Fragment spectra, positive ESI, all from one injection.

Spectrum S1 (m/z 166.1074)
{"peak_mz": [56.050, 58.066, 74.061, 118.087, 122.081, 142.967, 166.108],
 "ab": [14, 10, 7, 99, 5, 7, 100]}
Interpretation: Composition C6H16NO4+; not identified further. (p = 0.93). Retention time: 0.5 min.
Peak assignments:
- 56.050 = C3H6N+
- 58.066 = C3H8N+
- 74.061 = C3H8NO+ loss of C3H8O3
- 118.087 = C5H12NO2+ loss of CH4O2
- 122.081 = C4H12NO3+ loss of C2H4O
- 166.108 = precursor
Candidates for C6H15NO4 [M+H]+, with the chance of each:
- 2-hydroxy-N,N-bis(2-hydroxyethyl)ethanamine oxide, [O-][N+](CCO)(CCO)CCO (0.48)
- none of these (0.52)

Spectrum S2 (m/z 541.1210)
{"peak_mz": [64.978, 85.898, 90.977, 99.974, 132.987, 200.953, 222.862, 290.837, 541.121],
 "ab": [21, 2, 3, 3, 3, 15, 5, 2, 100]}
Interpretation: Not annotated. Retention time: 0.6 min.

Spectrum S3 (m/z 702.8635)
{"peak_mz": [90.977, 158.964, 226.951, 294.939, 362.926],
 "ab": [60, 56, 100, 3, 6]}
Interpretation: No annotation. Retention time: 0.6 min.

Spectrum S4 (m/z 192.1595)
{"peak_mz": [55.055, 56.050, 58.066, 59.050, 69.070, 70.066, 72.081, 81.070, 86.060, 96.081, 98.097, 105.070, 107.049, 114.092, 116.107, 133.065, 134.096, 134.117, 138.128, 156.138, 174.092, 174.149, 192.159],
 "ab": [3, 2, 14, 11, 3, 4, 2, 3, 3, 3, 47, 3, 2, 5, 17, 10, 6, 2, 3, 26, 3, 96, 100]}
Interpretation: C9H21NO3, seen as [M+H]+. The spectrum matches Triisopropanolamine, CC(O)CN(CC(C)O)CC(C)O (MSI level 2). Retention time: 0.6 min.
Peak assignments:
- 59.050 = C3H7O+
- 81.070 = C6H9+
- 96.081 = C6H10N+ loss of C3H12O3
- 98.097 = C6H12N+ loss of C3H10O3
- 114.092 = C6H12NO+ loss of C3H10O2
- 116.107 = C6H14NO+ loss of C3H8O2
- 138.128 = C9H16N+ loss of 3 H2O
- 156.138 = C9H18NO+ loss of 2 H2O
- 174.149 = C9H20NO2+ loss of H2O
- 192.159 = precursor

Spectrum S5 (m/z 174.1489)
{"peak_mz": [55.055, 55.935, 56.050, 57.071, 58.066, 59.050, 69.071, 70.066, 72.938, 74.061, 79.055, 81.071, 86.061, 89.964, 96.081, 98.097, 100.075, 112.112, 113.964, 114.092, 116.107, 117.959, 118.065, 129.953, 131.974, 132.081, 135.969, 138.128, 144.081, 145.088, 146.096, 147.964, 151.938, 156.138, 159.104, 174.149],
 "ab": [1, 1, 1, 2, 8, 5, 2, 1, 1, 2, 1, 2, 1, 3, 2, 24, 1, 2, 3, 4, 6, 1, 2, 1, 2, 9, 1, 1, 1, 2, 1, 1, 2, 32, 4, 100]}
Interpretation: Composition C9H20NO2+; not identified further. (p = 1.00). Retention time: 0.6 min.
Peak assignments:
- 57.071 = C4H9+
- 58.066 = C3H8N+
- 59.050 = C3H7O+
- 69.071 = C5H9+
- 70.066 = C4H8N+
- 74.061 = C3H8NO+
- 81.071 = C6H9+ loss of C3H11NO2
- 96.081 = C6H10N+ loss of C3H10O2
- 98.097 = C6H12N+ loss of C3H8O2
- 112.112 = C7H14N+ loss of C2H6O2
- 114.092 = C6H12NO+ loss of C3H8O
- 116.107 = C6H14NO+ loss of C3H6O
- 138.128 = C9H16N+ loss of 2 H2O
- 156.138 = C9H18NO+ loss of H2O
- 174.149 = precursor
Candidates, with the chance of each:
- Triisopropanolamine, CC(O)CN(CC(C)O)CC(C)O as [M+H-H2O]+ (0.30)
- 1-(2,6-dimethylmorpholin-4-yl)propan-2-ol, CC(O)CN1CC(C)OC(C)C1 as [M+H]+ (0.14)
- none of these (0.56)

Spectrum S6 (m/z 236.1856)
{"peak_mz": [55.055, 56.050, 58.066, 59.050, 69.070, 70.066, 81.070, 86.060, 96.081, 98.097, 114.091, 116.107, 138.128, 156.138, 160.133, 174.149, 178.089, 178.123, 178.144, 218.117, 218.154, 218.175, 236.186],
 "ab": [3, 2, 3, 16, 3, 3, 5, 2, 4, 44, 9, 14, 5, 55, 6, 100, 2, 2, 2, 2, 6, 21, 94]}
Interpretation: Ion C11H26NO4+, likely [M+H]+ of C11H25NO4; structure open. (p = 0.97). Retention time: 0.7 min.
Peak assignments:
- 59.050 = C3H7O+
- 81.070 = C6H9+
- 98.097 = C6H12N+
- 114.091 = C6H12NO+
- 116.107 = C6H14NO+
- 138.128 = C9H16N+ loss of C2H10O4
- 156.138 = C9H18NO+ loss of C2H8O3
- 160.133 = C8H18NO2+ loss of C3H8O2
- 174.149 = C9H20NO2+ loss of C2H6O2
- 218.175 = C11H24NO3+ loss of H2O
- 236.186 = precursor
Candidates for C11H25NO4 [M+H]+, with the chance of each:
- CC(O)CN(CC(C)O)CC(C)OCCO (0.38)
- none of these (0.62)

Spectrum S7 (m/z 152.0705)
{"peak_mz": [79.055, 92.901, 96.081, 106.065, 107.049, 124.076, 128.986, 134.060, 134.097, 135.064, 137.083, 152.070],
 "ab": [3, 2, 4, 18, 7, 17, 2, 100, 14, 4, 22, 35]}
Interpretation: Composition C8H10NO2+; not identified further. (p = 1.00). Retention time: 0.7 min.
Peak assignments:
- 96.081 = C6H10N+ loss of C2O2
- 106.065 = C7H8N+ loss of CH2O2
- 107.049 = C7H7O+ loss of CH3NO
- 124.076 = C7H10NO+ loss of CO
- 134.060 = C8H8NO+ loss of H2O
- 152.070 = precursor

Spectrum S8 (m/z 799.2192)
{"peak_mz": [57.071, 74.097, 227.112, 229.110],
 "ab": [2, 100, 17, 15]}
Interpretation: Unassigned. Retention time: 0.7 min.

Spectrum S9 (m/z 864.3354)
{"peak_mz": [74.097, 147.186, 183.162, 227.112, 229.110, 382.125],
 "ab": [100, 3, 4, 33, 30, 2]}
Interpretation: Unknown. Retention time: 0.8 min.

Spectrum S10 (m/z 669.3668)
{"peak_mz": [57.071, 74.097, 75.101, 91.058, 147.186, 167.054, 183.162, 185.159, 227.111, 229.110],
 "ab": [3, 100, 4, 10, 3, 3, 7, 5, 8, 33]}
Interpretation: No annotation. Retention time: 0.8 min.

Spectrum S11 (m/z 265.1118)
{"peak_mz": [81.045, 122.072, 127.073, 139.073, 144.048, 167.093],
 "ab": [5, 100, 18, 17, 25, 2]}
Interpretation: Composition C12H17N4OS+; not identified further. Likely class: Diazines. (p = 1.00). Retention time: 0.8 min.
Peak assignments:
- 81.045 = C4H5N2+
- 122.072 = C6H8N3+
- 144.048 = C6H10NOS+

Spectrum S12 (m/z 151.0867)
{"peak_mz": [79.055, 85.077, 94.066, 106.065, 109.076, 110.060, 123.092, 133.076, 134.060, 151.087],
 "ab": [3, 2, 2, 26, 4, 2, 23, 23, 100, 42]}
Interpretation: Composition C8H11N2O+; not identified further. (p = 0.99). Retention time: 0.8 min.
Peak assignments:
- 106.065 = C7H8N+ loss of CH3NO
- 109.076 = C6H9N2+ loss of C2H2O
- 123.092 = C7H11N2+ loss of CO
- 133.076 = C8H9N2+ loss of H2O
- 134.060 = C8H8NO+ loss of NH3
- 151.087 = precursor

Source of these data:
MS platform: Q Exactive HF
Preparation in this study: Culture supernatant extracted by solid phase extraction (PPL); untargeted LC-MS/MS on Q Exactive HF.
Study design: Exo-metabolomics of culture supernatant from iron oxidizing bacteria, compared with medium blanks. Supernatants were solid phase extracted and analysed by untargeted LC-MS/MS.
Extract: solid phase extraction (PPL)
Material: culture supernatant
Data set: Iron Oxidizing Bacteria Exo-Metabolomics
